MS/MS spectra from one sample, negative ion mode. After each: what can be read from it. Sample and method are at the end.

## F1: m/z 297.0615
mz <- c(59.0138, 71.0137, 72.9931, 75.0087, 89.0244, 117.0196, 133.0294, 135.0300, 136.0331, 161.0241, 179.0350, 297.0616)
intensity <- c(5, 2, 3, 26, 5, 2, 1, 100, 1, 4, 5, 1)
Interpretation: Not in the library, but it fragments like 2-[(E)-3-(3,4-dihydroxyphenyl)prop-2-enoyl]oxy-3,4-dihydroxy-2-methylbutanoic acid (CC(OC(=O)C=Cc1ccc(O)c(O)c1)(C(=O)O)C(O)CO) offset by -14.0157 = -CH2. So [M-H]- of C13H14O8. Likely change: one CH2 fewer (demethylated form or lower homolog). The link is tentative. CE 27.5.
Assigned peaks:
- 297.0616 = C13H13O8- (precursor)
- 179.0350 = C9H7O4- (loss of C4H6O4)
- 161.0241 = C9H5O3- (loss of C4H8O5)
- 135.0300 = C4H7O5- (loss of C9H6O3)
- 133.0294 = C8H5O2- (loss of C5H8O6)
- 89.0244 = C3H5O3-
- 75.0087 = C2H3O3-
- 72.9931 = C2HO3-
- 71.0137 = C3H3O2-
- 59.0138 = C2H3O2-

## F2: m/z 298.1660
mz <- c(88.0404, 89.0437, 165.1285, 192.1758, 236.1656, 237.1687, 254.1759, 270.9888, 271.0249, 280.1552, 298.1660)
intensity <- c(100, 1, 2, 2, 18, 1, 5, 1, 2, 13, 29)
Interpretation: Ion C15H24NO5-, likely [M-H]- of C15H25NO5; structure open. Class: Carboxylic acids and derivatives. CE 27.5.
Assigned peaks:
- 298.1660 = C15H24NO5- (precursor)
- 280.1552 = C15H22NO4- (loss of H2O)
- 254.1759 = C14H24NO3- (loss of CO2)
- 236.1656 = C14H22NO2- (loss of CH2O3)
- 88.0404 = C3H6NO2-
Possible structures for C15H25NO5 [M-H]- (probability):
- 0.13 CC(NC(=O)CCCCCCCC1CCC(=O)O1)C(=O)O (in silico)
- 0.87 something else

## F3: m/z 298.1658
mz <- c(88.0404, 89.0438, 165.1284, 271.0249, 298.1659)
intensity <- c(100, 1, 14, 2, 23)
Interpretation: Ion C15H24NO5-, likely [M-H]- of C15H25NO5; structure open. CE 27.5.
Assigned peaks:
- 298.1659 = C15H24NO5- (precursor)
- 165.1284 = C11H17O- (loss of C4H7NO4)
- 88.0404 = C3H6NO2-

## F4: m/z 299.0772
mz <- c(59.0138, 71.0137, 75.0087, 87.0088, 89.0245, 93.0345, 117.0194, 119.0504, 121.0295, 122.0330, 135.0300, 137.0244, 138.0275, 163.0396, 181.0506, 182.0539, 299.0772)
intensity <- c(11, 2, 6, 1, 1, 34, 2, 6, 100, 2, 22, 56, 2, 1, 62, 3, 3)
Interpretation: Ion C13H15O8-, likely [M-H]- of C13H16O8; structure open. CE 27.5.
Assigned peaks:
- 299.0772 = C13H15O8- (precursor)
- 181.0506 = C9H9O4- (loss of C4H6O4)
- 137.0244 = C7H5O3- (loss of C6H10O5)
- 135.0300 = C4H7O5- (loss of C9H8O3)
- 121.0295 = C7H5O2- (loss of C6H10O6)
- 119.0504 = C8H7O- (loss of C5H8O7)
- 93.0345 = C6H5O-
- 75.0087 = C2H3O3-
- 59.0138 = C2H3O2-

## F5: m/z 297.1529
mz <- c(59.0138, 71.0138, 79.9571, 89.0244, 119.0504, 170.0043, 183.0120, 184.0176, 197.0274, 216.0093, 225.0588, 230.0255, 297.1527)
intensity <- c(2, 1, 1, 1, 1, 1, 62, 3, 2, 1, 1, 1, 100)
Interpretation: Ion C16H25O3S-, likely [M-H]- of C16H26O3S; structure open. Class: Benzene and substituted derivatives. CE 27.5.
Assigned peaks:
- 297.1527 = C16H25O3S- (precursor)
- 183.0120 = C8H7O3S- (loss of C8H18)
Possible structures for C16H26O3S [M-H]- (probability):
- 0.04 4-decan-3-ylbenzenesulfonic acid, CCCCCCCC(CC)c1ccc(S(=O)(=O)O)cc1
- 0.04 C10-LAS, CCCCCCC(CCC)c1ccc(S(=O)(=O)O)cc1
- 0.03 4-decan-2-ylbenzenesulfonic acid, CCCCCCCCC(C)c1ccc(S(=O)(=O)O)cc1
- 0.89 something else

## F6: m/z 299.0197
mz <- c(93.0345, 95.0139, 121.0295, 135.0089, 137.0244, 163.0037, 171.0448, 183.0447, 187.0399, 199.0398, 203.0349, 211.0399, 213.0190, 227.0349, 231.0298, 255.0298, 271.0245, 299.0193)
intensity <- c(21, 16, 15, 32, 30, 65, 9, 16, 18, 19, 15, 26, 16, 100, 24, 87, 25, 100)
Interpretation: Ion C15H7O7-, likely [M-H]- of C15H8O7; structure open. CE 27.5.
Assigned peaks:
- 299.0193 = C15H7O7- (precursor)
- 227.0349 = C13H7O4- (loss of C2O3)
- 211.0399 = C13H7O3- (loss of C2O4)
- 199.0398 = C12H7O3- (loss of C3O4)
- 183.0447 = C12H7O2- (loss of C3O5)

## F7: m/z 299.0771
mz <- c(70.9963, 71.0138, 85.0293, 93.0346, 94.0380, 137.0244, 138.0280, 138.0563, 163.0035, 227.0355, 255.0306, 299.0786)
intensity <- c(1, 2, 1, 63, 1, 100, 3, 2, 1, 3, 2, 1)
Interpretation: Ion C13H15O8-, likely [M-H]- of C13H16O8; structure open. Class: Organooxygen compounds. CE 27.5.
Assigned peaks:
- 299.0786 = C13H15O8- (precursor)
- 137.0244 = C7H5O3- (loss of C6H10O5)
- 93.0346 = C6H5O-
Possible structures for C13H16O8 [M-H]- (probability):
- 0.15 Benzoic acid + 1O, O-Hex, O=C(O)c1ccc(OC2OC(CO)C(O)C(O)C2O)cc1
- 0.85 something else

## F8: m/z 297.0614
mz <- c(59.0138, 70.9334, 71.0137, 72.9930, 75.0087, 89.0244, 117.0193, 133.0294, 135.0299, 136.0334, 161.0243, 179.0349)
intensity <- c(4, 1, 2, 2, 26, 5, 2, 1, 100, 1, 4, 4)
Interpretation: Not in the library, but it fragments like 2-[(E)-3-(3,4-dihydroxyphenyl)prop-2-enoyl]oxy-3,4-dihydroxy-2-methylbutanoic acid (CC(OC(=O)C=Cc1ccc(O)c(O)c1)(C(=O)O)C(O)CO) offset by -14.0157 = -CH2. Ion C13H13O8-, neutral C13H14O8. Reads as one CH2 fewer (demethylated form or lower homolog). The scaffold is a hypothesis. CE 27.5.
Assigned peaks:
- 179.0349 = C9H7O4- (loss of C4H6O4)
- 161.0243 = C9H5O3- (loss of C4H8O5)
- 135.0299 = C4H7O5- (loss of C9H6O3)
- 133.0294 = C8H5O2- (loss of C5H8O6)
- 89.0244 = C3H5O3-
- 75.0087 = C2H3O3-
- 72.9930 = C2HO3-
- 71.0137 = C3H3O2-
- 59.0138 = C2H3O2-

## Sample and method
Species named by the depositors: Rosa multiflora
MS platform: Q Exactive
Title: Reference metabolome of Rosa multiflora, several tissues, redundant spectra removed
